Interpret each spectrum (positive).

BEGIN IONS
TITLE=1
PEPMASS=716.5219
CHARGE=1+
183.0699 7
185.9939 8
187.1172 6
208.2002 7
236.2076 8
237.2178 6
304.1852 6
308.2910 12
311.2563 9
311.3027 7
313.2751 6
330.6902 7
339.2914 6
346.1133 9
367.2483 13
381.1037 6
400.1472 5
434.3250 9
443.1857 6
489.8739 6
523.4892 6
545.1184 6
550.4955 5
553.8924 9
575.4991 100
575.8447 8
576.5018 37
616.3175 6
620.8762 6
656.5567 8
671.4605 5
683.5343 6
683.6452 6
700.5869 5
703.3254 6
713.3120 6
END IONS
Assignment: Level 3: PE 34:2 | C39H74NO8P | [M+H]+. RT = 7.9 min.
Peak assignments: m/z 311.2563 C19H35O3+; m/z 367.2483 C21H35O5+; m/z 434.3250 C26H44NO4+; m/z 523.4892 C37H63O+

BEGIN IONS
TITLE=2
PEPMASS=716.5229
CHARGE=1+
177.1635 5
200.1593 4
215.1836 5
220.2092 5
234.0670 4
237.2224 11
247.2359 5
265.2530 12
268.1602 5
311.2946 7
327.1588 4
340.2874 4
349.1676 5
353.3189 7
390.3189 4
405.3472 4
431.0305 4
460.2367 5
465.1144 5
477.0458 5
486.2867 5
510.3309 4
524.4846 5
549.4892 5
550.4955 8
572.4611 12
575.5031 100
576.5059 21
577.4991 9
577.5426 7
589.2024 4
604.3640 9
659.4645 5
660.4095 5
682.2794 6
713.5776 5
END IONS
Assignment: phosphatidylethanolamine; PE 34:2; C39H74NO8P; [M+H]+. Sum composition; the individual chains are not resolved. RT = 7.9 min.
Peak assignments: m/z 177.1635 C13H21+; m/z 265.2530 C18H33O+; m/z 311.2946 C20H39O2+; m/z 327.1588 C20H23O4+; m/z 353.3189 C26H41+; m/z 405.3472 C23H50O3P+; m/z 524.4846 C36H62NO+; m/z 549.4892 C35H65O4+; m/z 575.5031 C37H67O4+; m/z 659.4645 C36H68O8P+ (loss of C3H7N)

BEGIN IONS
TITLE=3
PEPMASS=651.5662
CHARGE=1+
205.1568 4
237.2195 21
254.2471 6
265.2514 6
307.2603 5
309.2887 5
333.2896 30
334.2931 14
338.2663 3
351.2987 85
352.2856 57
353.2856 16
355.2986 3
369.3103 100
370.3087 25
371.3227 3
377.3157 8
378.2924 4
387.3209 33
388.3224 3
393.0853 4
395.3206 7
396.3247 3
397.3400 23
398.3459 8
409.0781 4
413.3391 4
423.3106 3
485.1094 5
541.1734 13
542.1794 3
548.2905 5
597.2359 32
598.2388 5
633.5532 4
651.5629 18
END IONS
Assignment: Ion C39H75N2O5+, likely [M+H]+ of C39H74N2O5; structure open. Class: Carboxylic acids and derivatives. Confidence 0.96. RT = 8.1 min.
Peak assignments: m/z 254.2471 C16H32NO+; m/z 265.2514 C18H33O+; m/z 307.2603 C15H35N2O4+; m/z 309.2887 C19H37N2O+; m/z 333.2896 C21H37N2O+; m/z 351.2987 C21H39N2O2+; m/z 352.2856 C21H38NO3+; m/z 369.3103 C21H41N2O3+; m/z 377.3157 C23H41N2O2+; m/z 387.3209 C21H43N2O4+; m/z 651.5629 precursor
Chance of each structure for C39H74N2O5 [M+H]+: CCCCCCCCC=CCCCCCCCC(=O)OC(CCCCCCCCCCCCC)CC(=O)NC(CCCN)C(=O)O (in silico), p=8%; CCCCCCCCC=CCCCCCCCC(=O)OC(CCCCCCCC)CCCCCCC(=O)NC(CCCN)C(=O)O, p=7%; none of these, p=85%

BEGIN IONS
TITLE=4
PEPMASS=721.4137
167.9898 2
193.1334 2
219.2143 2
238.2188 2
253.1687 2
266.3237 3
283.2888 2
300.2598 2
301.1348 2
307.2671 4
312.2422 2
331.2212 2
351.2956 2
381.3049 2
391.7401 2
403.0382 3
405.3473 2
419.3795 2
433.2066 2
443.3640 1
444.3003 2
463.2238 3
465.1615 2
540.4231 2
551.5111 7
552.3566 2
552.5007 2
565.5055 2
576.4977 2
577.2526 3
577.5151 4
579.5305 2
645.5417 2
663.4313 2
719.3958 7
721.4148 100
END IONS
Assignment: No annotation. RT = 8.2 min

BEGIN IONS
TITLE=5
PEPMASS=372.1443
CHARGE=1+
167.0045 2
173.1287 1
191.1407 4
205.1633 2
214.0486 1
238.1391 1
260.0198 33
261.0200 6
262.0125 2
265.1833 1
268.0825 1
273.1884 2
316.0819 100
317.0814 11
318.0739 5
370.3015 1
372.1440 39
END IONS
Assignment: Ion C21H26NOS2+, likely [M+H]+ of C21H25NOS2; structure open. Class: Benzothiazoles. Confidence 0.93. RT = 8.3 min.
Peak assignments: m/z 260.0198 C13H10NOS2+; m/z 316.0819 C17H18NOS2+ (loss of C4H8); m/z 372.1440 precursor
Chance of each structure for C21H25NOS2 [M+H]+: CC(C)(C)c1cc(Sc2nc3ccccc3s2)cc(C(C)(C)C)c1O (in silico), p=19%; CC(C)(C)c1cc(Sc2nc3ccccc3s2)c(O)c(C(C)(C)C)c1 (in silico), p=4%; none of these, p=77%

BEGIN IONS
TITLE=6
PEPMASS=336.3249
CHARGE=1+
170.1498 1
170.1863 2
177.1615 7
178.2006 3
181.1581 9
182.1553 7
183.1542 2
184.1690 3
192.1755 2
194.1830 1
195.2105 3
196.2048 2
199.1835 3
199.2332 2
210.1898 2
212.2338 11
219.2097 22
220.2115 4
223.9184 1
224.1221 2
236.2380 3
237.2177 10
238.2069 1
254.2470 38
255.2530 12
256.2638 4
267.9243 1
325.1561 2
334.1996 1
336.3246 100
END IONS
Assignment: Ion formula C22H42NO+; adduct and structure open. Confidence 0.92. RT = 8.6 min.
Peak assignments: m/z 181.1581 C12H21O+; m/z 184.1690 C11H22NO+; m/z 195.2105 C14H27+; m/z 219.2097 C16H27+; m/z 236.2380 C16H30N+; m/z 254.2470 C16H32NO+ (loss of C6H10); m/z 256.2638 C16H34NO+ (loss of C6H8); m/z 336.3246 precursor

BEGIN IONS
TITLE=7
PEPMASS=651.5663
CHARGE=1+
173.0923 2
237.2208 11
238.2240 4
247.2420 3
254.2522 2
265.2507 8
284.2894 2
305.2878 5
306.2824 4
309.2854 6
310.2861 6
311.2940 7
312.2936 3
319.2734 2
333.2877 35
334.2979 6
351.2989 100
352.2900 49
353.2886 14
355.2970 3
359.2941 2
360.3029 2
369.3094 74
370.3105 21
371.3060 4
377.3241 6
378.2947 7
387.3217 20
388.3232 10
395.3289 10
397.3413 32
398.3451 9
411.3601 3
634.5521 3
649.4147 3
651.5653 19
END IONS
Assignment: Ion C39H75N2O5+, likely [M+H]+ of C39H74N2O5; structure open. Class: Carboxylic acids and derivatives. Confidence 0.97. RT = 8.7 min.
Peak assignments: m/z 237.2208 C16H29O+; m/z 311.2940 C20H39O2+; m/z 351.2989 C21H39N2O2+; m/z 369.3094 C21H41N2O3+; m/z 377.3241 C21H45O5+; m/z 387.3217 C21H43N2O4+; m/z 397.3413 C23H45N2O3+; m/z 651.5653 precursor
Chance of each structure for C39H74N2O5 [M+H]+: CCCCCCCCC=CCCCCCCCC(=O)OC(CCCCCCCCCCCCC)CC(=O)NC(CCCN)C(=O)O (in silico), p=8%; CCCCCCCCC=CCCCCCCCC(=O)OC(CCCCCCCC)CCCCCCC(=O)NC(CCCN)C(=O)O, p=7%; none of these, p=85%

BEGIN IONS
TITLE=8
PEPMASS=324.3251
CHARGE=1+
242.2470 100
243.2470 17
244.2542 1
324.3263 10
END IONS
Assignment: Ion C21H42NO+, likely [M+H]+ of C21H41NO; structure open. Confidence 0.96. RT = 8.7 min.
Peak assignments: m/z 242.2470 C15H32NO+ (loss of C6H10); m/z 324.3263 precursor
Chance of each structure for C21H41NO [M+H]+: CCCCCCCCCCCCCCC(=O)NC1CCCCC1 (in silico), p=10%; none of these, p=90%

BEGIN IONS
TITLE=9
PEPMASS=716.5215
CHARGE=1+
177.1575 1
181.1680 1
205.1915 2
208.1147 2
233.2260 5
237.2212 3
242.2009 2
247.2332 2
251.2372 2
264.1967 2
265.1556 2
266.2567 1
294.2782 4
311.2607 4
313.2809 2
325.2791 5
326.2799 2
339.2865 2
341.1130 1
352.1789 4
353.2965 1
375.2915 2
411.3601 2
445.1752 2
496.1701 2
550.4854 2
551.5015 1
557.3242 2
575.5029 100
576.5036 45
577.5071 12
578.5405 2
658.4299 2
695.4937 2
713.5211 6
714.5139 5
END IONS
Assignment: phosphatidylethanolamine; PE 34:2; C39H74NO8P; [M+H]+. RT = 8.9 min.
Peak assignments: m/z 233.2260 C17H29+; m/z 294.2782 C19H36NO+; m/z 575.5029 C37H67O4+

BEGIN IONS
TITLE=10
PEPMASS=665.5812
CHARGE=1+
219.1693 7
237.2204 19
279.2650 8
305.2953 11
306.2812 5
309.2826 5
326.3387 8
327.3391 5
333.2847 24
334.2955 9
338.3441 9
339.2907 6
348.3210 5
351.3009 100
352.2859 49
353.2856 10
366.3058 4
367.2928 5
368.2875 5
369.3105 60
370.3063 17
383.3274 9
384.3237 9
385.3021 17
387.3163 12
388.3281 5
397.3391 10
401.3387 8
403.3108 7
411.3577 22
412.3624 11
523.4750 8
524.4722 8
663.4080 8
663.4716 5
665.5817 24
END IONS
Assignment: Ion C40H77N2O5+, likely [M+H]+ of C40H76N2O5; structure open. Class: Carboxylic acids and derivatives. Confidence 0.93. RT = 9.1 min.
Peak assignments: m/z 219.1693 C10H23N2O3+; m/z 237.2204 C16H29O+; m/z 305.2953 C20H37N2+; m/z 334.2955 C18H40NO4+; m/z 339.2907 C21H39O3+; m/z 351.3009 C21H39N2O2+; m/z 352.2859 C21H38NO3+; m/z 369.3105 C21H41N2O3+; m/z 383.3274 C22H43N2O3+; m/z 401.3387 C22H45N2O4+; m/z 411.3577 C24H47N2O3+; m/z 665.5817 precursor
Chance of each structure for C40H76N2O5 [M+H]+: CCCCCCCCCCCCCC(CC(=O)NC(CCCN)C(=O)O)OC(=O)CCCCCCCCCC1CC1CCCCCC, p=21%; CCCCCCCCCC=CCCCCCCCC(=O)OC(CCCCCCCC)CCCCCCC(=O)NC(CCCN)C(=O)O, p=18%; none of these, p=61%

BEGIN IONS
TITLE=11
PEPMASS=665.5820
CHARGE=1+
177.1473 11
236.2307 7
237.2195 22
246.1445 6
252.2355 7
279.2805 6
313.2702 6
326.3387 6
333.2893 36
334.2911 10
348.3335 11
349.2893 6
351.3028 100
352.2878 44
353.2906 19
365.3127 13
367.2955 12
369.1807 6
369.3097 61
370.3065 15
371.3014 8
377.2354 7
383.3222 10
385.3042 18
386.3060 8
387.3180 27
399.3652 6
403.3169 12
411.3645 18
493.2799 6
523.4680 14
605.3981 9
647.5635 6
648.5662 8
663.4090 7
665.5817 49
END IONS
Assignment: Ion C40H77N2O5+, likely [M+H]+ of C40H76N2O5; structure open. Class: Carboxylic acids and derivatives. Confidence 0.92. RT = 9.1 min.
Peak assignments: m/z 279.2805 C18H35N2+; m/z 333.2893 C21H37N2O+; m/z 349.2893 C26H37+; m/z 351.3028 C26H39+; m/z 352.2878 C24H36N2+•; m/z 367.2955 C21H39N2O3+; m/z 369.3097 C21H41N2O3+; m/z 385.3042 C21H41N2O4+; m/z 403.3169 C21H43N2O5+; m/z 665.5817 precursor
Chance of each structure for C40H76N2O5 [M+H]+: CCCCCCCCCCCCCC(CC(=O)NC(CCCN)C(=O)O)OC(=O)CCCCCCCCCC1CC1CCCCCC, p=21%; CCCCCCCCCC=CCCCCCCCC(=O)OC(CCCCCCCC)CCCCCCC(=O)NC(CCCN)C(=O)O, p=18%; none of these, p=61%

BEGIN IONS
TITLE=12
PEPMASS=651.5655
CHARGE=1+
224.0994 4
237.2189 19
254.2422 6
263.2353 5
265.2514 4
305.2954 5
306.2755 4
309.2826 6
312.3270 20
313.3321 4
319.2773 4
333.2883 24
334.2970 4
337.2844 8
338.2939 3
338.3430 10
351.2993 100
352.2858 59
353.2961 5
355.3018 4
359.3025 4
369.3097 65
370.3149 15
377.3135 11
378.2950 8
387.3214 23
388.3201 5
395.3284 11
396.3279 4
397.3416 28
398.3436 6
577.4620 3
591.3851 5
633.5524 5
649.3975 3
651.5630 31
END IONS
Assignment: Ion C39H75N2O5+, likely [M+H]+ of C39H74N2O5; structure open. Class: Carboxylic acids and derivatives. Confidence 0.96. RT = 9.2 min.
Peak assignments: m/z 265.2514 C18H33O+; m/z 305.2954 C20H37N2+; m/z 312.3270 C20H42NO+; m/z 333.2883 C21H37N2O+; m/z 337.2844 C20H37N2O2+; m/z 338.3430 C22H44NO+; m/z 351.2993 C21H39N2O2+; m/z 352.2858 C21H38NO3+; m/z 353.2961 C24H37N2+; m/z 369.3097 C21H41N2O3+; m/z 387.3214 C21H43N2O4+; m/z 397.3416 C23H45N2O3+; m/z 651.5630 precursor
Chance of each structure for C39H74N2O5 [M+H]+: CCCCCCCCC=CCCCCCCCC(=O)OC(CCCCCCCCCCCCC)CC(=O)NC(CCCN)C(=O)O (in silico), p=8%; CCCCCCCCC=CCCCCCCCC(=O)OC(CCCCCCCC)CCCCCCC(=O)NC(CCCN)C(=O)O, p=7%; none of these, p=85%

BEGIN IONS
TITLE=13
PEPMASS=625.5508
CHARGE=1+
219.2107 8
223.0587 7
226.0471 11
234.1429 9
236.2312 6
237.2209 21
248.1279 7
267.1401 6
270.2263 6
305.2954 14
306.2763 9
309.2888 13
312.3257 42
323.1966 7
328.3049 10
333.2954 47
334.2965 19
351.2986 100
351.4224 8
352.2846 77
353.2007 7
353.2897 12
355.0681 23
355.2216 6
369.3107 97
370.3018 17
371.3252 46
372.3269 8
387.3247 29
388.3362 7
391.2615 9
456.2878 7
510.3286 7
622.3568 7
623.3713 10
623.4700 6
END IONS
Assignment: Ion C37H73N2O5+, likely [M+H]+ of C37H72N2O5; structure open. Class: Carboxylic acids and derivatives. Confidence 0.94. RT = 9.2 min.
Peak assignments: m/z 219.2107 C16H27+; m/z 237.2209 C16H29O+; m/z 248.1279 C14H18NO3+; m/z 305.2954 C20H37N2+; m/z 309.2888 C19H37N2O+; m/z 312.3257 C20H42NO+; m/z 351.2986 C21H39N2O2+; m/z 352.2846 C21H38NO3+; m/z 369.3107 C21H41N2O3+; m/z 371.3252 C21H43N2O3+
Chance of each structure for C37H72N2O5 [M+H]+: CCCCCCCCCCCCCCCC(=O)OC(CCCCCCCCCCCCC)CC(=O)NC(CCCN)C(=O)O, p=14%; CCCCCCCCCCCCCCCC(=O)OC(CCCCCCCC)CCCCCCC(=O)NC(CCCN)C(=O)O, p=4%; none of these, p=82%

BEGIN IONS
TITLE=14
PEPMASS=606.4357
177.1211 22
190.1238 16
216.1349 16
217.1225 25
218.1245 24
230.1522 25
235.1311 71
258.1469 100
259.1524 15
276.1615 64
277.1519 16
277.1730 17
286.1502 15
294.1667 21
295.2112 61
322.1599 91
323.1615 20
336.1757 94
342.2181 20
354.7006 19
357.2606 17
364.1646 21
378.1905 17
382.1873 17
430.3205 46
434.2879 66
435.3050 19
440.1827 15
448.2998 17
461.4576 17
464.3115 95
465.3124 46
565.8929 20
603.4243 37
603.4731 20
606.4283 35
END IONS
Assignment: Unknown. RT = 9.5 min

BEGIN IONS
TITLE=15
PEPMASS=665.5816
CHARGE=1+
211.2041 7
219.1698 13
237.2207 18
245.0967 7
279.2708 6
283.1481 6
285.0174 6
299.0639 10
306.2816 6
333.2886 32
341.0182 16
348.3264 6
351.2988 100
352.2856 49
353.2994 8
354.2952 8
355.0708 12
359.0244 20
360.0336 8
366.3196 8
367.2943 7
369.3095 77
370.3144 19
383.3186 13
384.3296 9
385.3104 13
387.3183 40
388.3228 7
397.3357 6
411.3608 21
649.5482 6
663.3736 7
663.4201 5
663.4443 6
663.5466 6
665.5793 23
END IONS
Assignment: Ion C40H77N2O5+, likely [M+H]+ of C40H76N2O5; structure open. Class: Carboxylic acids and derivatives. Confidence 0.91. RT = 9.6 min.
Peak assignments: m/z 219.1698 C10H23N2O3+; m/z 237.2207 C16H29O+; m/z 333.2886 C21H37N2O+; m/z 348.3264 C23H42NO+; m/z 351.2988 C21H39N2O2+; m/z 352.2856 C21H38NO3+; m/z 367.2943 C21H39N2O3+; m/z 369.3095 C21H41N2O3+; m/z 649.5482 C39H73N2O5+ (loss of CH4); m/z 665.5793 precursor
Chance of each structure for C40H76N2O5 [M+H]+: CCCCCCCCCCCCCC(CC(=O)NC(CCCN)C(=O)O)OC(=O)CCCCCCCCCC1CC1CCCCCC, p=21%; CCCCCCCCCC=CCCCCCCCC(=O)OC(CCCCCCCC)CCCCCCC(=O)NC(CCCN)C(=O)O, p=18%; none of these, p=61%

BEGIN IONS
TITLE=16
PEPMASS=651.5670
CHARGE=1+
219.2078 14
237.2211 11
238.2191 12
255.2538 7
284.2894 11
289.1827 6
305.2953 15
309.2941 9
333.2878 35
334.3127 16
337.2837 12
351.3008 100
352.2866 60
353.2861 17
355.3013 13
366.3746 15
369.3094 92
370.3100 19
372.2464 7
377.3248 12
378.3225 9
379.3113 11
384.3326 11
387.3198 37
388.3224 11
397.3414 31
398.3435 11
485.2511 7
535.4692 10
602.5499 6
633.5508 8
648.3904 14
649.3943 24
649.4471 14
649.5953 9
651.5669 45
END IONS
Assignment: Ion C39H75N2O5+, likely [M+H]+ of C39H74N2O5; structure open. Class: Carboxylic acids and derivatives. Confidence 0.93. RT = 9.7 min.
Peak assignments: m/z 237.2211 C16H29O+; m/z 305.2953 C20H37N2+; m/z 337.2837 C20H37N2O2+; m/z 351.3008 C21H39N2O2+; m/z 352.2866 C24H36N2+•; m/z 369.3094 C21H41N2O3+; m/z 377.3248 C21H45O5+; m/z 378.3225 C20H44NO5+; m/z 387.3198 C21H43N2O4+; m/z 397.3414 C23H45N2O3+; m/z 535.4692 C34H63O4+; m/z 651.5669 precursor
Chance of each structure for C39H74N2O5 [M+H]+: CCCCCCCCC=CCCCCCCCC(=O)OC(CCCCCCCCCCCCC)CC(=O)NC(CCCN)C(=O)O (in silico), p=8%; CCCCCCCCC=CCCCCCCCC(=O)OC(CCCCCCCC)CCCCCCC(=O)NC(CCCN)C(=O)O, p=7%; none of these, p=85%

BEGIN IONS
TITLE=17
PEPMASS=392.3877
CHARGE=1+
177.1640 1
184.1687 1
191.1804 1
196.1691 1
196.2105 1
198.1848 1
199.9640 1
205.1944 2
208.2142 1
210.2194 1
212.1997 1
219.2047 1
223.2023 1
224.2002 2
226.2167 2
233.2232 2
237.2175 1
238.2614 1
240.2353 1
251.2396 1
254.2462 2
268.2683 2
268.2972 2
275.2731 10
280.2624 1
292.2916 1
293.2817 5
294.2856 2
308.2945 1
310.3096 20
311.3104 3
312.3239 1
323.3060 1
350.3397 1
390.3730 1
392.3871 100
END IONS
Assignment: Ion C26H50NO+, likely [M+H]+ of C26H49NO; structure open. Confidence 0.93. RT = 9.7 min.
Peak assignments: m/z 177.1640 C13H21+; m/z 184.1687 C11H22NO+; m/z 196.1691 C12H22NO+; m/z 198.1848 C12H24NO+; m/z 205.1944 C15H25+; m/z 212.1997 C13H26NO+; m/z 224.2002 C14H26NO+; m/z 226.2167 C14H28NO+; m/z 275.2731 C20H35+; m/z 280.2624 C18H34NO+; m/z 308.2945 C20H38NO+ (loss of C6H12); m/z 310.3096 C20H40NO+ (loss of C6H10); m/z 350.3397 C23H44NO+ (loss of C3H6); m/z 392.3871 precursor

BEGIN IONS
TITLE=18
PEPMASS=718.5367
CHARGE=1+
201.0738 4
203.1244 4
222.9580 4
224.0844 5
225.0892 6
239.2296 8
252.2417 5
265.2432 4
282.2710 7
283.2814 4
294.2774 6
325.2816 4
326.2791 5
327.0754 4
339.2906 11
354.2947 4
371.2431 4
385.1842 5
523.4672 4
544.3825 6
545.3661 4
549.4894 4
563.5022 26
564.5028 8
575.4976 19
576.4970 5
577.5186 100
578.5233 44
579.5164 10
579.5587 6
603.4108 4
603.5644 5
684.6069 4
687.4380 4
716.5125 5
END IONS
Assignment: Fragments are those of a phosphatidylethanolamine. Mass fits PE 34:1, C39H76NO8P, as [M+H]+. RT = 10.0 min.
Peak assignments: m/z 225.0892 C8H18O5P+; m/z 294.2774 C19H36NO+; m/z 339.2906 C21H39O3+; m/z 563.5022 C36H67O4+; m/z 576.4970 C36H66NO4+; m/z 577.5186 C37H69O4+

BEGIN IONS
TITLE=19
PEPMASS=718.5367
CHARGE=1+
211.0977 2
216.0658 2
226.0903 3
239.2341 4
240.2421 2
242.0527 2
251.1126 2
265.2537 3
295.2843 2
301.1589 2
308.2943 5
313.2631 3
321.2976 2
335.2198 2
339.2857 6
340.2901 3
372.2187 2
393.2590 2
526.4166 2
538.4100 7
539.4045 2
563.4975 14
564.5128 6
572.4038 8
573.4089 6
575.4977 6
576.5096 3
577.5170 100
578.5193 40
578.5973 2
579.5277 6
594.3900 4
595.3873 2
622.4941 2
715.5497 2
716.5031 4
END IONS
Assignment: Level 3: PE 34:1 | C39H76NO8P | [M+H]+. RT = 10.2 min.
Peak assignments: m/z 308.2943 C20H38NO+; m/z 564.5128 C32H71NO4P+; m/z 577.5170 C37H69O4+

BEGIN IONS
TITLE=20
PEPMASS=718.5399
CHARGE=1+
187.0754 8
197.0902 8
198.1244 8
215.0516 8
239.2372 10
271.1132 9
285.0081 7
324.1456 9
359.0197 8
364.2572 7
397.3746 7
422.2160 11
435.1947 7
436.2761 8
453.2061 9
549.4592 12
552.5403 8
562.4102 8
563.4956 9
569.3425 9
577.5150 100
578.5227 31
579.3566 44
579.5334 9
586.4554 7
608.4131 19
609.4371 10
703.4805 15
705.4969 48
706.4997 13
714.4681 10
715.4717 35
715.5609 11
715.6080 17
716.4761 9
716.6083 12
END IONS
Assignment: phosphatidylethanolamine; PE 34:1; C39H76NO8P; [M+H]+. RT = 10.9 min.
Peak assignments: m/z 187.0754 C12H11O2+; m/z 198.1244 C7H21NO3P+; m/z 239.2372 C16H31O+; m/z 579.5334 C37H71O4+

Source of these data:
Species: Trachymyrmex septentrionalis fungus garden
Mass spectrometer: maXis
Study design: Fungus garden samples from the ant Trachymyrmex septentrionalis were collected at several sites and extracted for untargeted LC-MS/MS. The data serve as a test set for the Network Annotation Propagation tool, with no experimental comparison.
Extract: dichloromethane/methanol
Method: C18 reversed phase, ESI, maXis Q-TOF
Material: fungus garden
Project: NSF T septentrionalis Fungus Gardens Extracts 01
